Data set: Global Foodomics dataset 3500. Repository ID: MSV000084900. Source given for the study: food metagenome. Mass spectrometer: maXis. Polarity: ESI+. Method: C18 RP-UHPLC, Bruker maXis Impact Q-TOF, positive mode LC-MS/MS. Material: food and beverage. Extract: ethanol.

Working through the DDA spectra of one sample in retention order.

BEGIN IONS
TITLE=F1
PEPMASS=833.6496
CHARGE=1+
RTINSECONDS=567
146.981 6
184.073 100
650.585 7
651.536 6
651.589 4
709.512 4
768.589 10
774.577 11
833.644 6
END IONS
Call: The ion is C47H91N2NaO6P+. (p = 0.97).
Fragment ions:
- 833.644 C47H91N2NaO6P+ precursor
- 774.577 C44H82NNaO6P+
- 146.981 C2H5NaO4P+

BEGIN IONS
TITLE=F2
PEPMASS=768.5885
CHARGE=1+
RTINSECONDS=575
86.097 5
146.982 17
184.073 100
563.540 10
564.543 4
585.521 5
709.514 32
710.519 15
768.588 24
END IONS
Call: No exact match. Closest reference: PC 36:1 ([M+Na]+ 810.5983), shifted by -42.0106 (-C2H2O). Formula C42H84NO7P, [M+Na]+. The link is tentative.
Fragment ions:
- 768.588 C42H84NNaO7P+ precursor
- 709.514 C39H75NaO7P+
- 563.540 C37H71O3+
- 146.982 C2H5NaO4P+

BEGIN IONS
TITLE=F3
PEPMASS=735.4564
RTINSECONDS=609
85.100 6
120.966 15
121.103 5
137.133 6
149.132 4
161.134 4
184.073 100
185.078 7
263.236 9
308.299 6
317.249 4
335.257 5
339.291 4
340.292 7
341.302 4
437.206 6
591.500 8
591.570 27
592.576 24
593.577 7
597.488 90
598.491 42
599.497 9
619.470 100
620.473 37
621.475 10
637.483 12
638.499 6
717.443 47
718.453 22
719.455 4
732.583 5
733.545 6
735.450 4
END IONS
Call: No annotation.

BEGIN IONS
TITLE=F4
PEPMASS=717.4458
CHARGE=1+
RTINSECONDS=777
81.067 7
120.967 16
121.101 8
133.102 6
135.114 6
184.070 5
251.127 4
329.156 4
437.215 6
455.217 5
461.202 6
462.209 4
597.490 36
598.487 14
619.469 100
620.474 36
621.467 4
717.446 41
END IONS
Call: C39H67NaO8P+; most likely C39H67O8P as [M+Na]+. No structure assigned. (p = 0.94).
Fragment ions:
- 717.446 C39H67NaO8P+ precursor
- 619.469 C39H64NaO4+
- 455.217 C21H37NaO7P+
- 251.127 C14H19O4+
- 133.102 C10H13+
- 121.101 C9H13+
- 120.967 C2H2O4P+
